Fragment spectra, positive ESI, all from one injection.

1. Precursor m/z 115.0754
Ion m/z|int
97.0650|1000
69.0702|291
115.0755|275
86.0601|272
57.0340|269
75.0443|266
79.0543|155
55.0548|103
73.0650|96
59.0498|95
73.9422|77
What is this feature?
The ion is C6H11O2+. Confidence 1.00. Retention 10.9 min.
Peak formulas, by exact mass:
  55.0548 = C4H7+ (loss of C2H4O2)
  57.0340 = C3H5O+ (loss of C3H6O)
  59.0498 = C3H7O+ (loss of C3H4O)
  69.0702 = C5H9+ (loss of CH2O2)
  73.0650 = C4H9O+ (loss of C2H2O)
  75.0443 = C3H7O2+ (loss of C3H4)
  79.0543 = C6H7+ (loss of 2 H2O)
  97.0650 = C6H9O+ (loss of H2O)
  115.0755 = precursor

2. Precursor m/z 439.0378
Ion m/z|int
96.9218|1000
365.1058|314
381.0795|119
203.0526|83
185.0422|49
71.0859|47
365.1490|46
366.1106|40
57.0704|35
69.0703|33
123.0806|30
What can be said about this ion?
No confident match or formula. Retention 9.0 min.

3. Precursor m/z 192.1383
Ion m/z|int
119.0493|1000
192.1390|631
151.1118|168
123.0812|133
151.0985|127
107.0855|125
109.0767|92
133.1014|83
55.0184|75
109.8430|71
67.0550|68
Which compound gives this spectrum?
C12H18NO+; most likely C12H17NO as [M+H]+. No structure assigned. Confidence 0.93. Retention 10.6 min.
Peak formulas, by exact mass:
  55.0184 = C3H3O+
  67.0550 = C5H7+
  107.0855 = C8H11+ (loss of C4H7NO)
  119.0493 = C8H7O+ (loss of C4H11N)
  123.0812 = C8H11O+ (loss of C4H7N)
  133.1014 = C10H13+ (loss of C2H5NO)
  151.0985 = C9H13NO+•
  151.1118 = C10H15O+ (loss of C2H3N)
  192.1390 = precursor
Structure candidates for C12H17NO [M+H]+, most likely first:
  DEET, CCN(CC)C(=O)c1cccc(C)c1 (0.27)
  N,N-diethyl-4-methylbenzamide, CCN(CC)C(=O)c1ccc(C)cc1 (0.11)
  N,N-diethyl-2-methylbenzamide, CCN(CC)C(=O)c1ccccc1C (0.04)
  not listed (0.58)

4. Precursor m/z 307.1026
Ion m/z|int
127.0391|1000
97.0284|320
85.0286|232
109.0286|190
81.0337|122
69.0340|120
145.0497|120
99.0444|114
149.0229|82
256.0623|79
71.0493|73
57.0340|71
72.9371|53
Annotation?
The ion is C12H19O9+. Confidence 1.00. Retention 8.8 min.
Peak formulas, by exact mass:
  57.0340 = C3H5O+
  69.0340 = C4H5O+
  71.0493 = C4H7O+
  81.0337 = C5H5O+
  85.0286 = C4H5O2+
  97.0284 = C5H5O2+
  99.0444 = C5H7O2+
  109.0286 = C6H5O2+
  127.0391 = C6H7O3+
  145.0497 = C6H9O4+
  149.0229 = C8H5O3+

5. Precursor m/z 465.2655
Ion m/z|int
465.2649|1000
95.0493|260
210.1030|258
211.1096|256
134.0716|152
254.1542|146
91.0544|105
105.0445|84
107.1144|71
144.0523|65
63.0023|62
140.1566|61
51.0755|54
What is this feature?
The ion is C30H33N4O+. Confidence 0.94. Retention 11.5 min.
Peak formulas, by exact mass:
  91.0544 = C7H7+
  95.0493 = C6H7O+
  105.0445 = C6H5N2+
  134.0716 = C7H8N3+
  210.1030 = C13H12N3+
  254.1542 = C17H20NO+
  465.2649 = precursor

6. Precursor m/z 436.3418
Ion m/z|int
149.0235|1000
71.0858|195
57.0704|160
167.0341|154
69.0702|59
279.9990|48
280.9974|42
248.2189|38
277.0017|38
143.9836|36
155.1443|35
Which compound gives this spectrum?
C26H46NO4+; most likely C26H42O4 as [M+NH4]+. No structure assigned. Class: Benzene and substituted derivatives. Confidence 0.90. Retention 8.9 min.
Peak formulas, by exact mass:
  57.0704 = C4H9+
  69.0702 = C5H9+
  71.0858 = C5H11+
  149.0235 = C8H5O3+
  167.0341 = C8H7O4+
Structure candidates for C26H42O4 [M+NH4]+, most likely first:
  Dinonyl phthalate, CCCCCCCCCOC(=O)c1ccccc1C(=O)OCCCCCCCCC (0.11)
  Octyl decyl phthalate, CCCCCCCCCCOC(=O)c1ccccc1C(=O)OCCCCCCCC (0.05)
  1-O-heptyl 2-O-undecyl benzene-1,2-dicarboxylate, CCCCCCCCCCCOC(=O)c1ccccc1C(=O)OCCCCCCC (0.04)
  bis(2-ethylheptyl) benzene-1,2-dicarboxylate, CCCCCC(CC)COC(=O)c1ccccc1C(=O)OCC(CC)CCCCC (0.03)
  not listed (0.77)

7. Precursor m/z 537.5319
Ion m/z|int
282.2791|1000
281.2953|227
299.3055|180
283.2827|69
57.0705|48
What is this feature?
No annotation. Retention 8.9 min.

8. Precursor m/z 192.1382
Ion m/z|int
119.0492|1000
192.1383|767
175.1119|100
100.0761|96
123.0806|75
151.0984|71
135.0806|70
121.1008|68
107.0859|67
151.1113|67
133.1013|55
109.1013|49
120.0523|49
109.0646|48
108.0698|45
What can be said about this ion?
The ion is C12H18NO+. Class: Benzene and substituted derivatives. Confidence 1.00. Retention 10.1 min.
Peak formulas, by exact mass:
  100.0761 = C5H10NO+ (loss of C7H8)
  107.0859 = C8H11+ (loss of C4H7NO)
  109.0646 = C7H9O+ (loss of C5H9N)
  109.1013 = C8H13+ (loss of C4H5NO)
  119.0492 = C8H7O+ (loss of C4H11N)
  121.1008 = C9H13+ (loss of C3H5NO)
  123.0806 = C8H11O+ (loss of C4H7N)
  133.1013 = C10H13+ (loss of C2H5NO)
  135.0806 = C9H11O+ (loss of C3H7N)
  151.1113 = C10H15O+ (loss of C2H3N)
  175.1119 = C12H15O+ (loss of NH3)
  192.1383 = precursor

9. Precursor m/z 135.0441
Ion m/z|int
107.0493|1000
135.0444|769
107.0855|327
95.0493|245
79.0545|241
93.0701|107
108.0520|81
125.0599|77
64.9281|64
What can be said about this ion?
The ion is C8H7O2+. Confidence 1.00. Retention 8.8 min.
Peak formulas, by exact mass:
  79.0545 = C6H7+ (loss of C2O2)
  107.0493 = C7H7O+ (loss of CO)
  135.0444 = precursor

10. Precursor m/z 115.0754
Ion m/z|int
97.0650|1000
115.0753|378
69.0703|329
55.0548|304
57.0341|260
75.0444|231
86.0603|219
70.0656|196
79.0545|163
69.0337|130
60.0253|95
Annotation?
Ion C6H11O2+; neutral C6H10O2, RDBE 2; structure open. Retention 9.6 min.
Peak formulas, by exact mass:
  55.0548 = C4H7+ (loss of C2H4O2)
  57.0341 = C3H5O+ (loss of C3H6O)
  69.0337 = C4H5O+ (loss of C2H6O)
  69.0703 = C5H9+ (loss of CH2O2)
  75.0444 = C3H7O2+ (loss of C3H4)
  79.0545 = C6H7+ (loss of 2 H2O)
  97.0650 = C6H9O+ (loss of H2O)
  115.0753 = precursor

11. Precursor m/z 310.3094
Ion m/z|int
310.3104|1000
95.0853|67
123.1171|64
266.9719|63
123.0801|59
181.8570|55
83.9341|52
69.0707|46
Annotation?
The ion is C20H40NO+. Possibly formed in the source. Confidence 0.92. Retention 10.1 min.
Peak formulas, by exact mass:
  69.0707 = C5H9+
  95.0853 = C7H11+
  123.0801 = C8H11O+
  123.1171 = C9H15+
  310.3104 = precursor

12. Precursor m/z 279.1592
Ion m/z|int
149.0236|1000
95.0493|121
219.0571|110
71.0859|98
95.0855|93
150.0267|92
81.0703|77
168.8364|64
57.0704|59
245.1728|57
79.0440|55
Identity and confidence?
C16H23O4+; most likely C16H22O4 as [M+H]+. No structure assigned. Class: Benzene and substituted derivatives. Confidence 0.95. Retention 10.4 min.
Peak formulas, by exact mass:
  57.0704 = C4H9+
  71.0859 = C5H11+
  81.0703 = C6H9+
  95.0493 = C6H7O+
  95.0855 = C7H11+
  149.0236 = C8H5O3+
Structure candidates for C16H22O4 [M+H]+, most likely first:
  Dibutyl phthalate, CCCCOC(=O)c1ccccc1C(=O)OCCCC (0.30)
  Diisobutyl phthalate, CC(C)COC(=O)c1ccccc1C(=O)OCC(C)C (0.12)
  MEHP, CCCCC(CC)COC(=O)c1ccccc1C(=O)O (0.07)
  Octyl hydrogen phthalate, CCCCCCCCOC(=O)c1ccccc1C(=O)O (0.05)
  not listed (0.46)

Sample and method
MS platform: Q Exactive
Run type: medium control
Dataset: Cheese culture extracts 20190516
Repository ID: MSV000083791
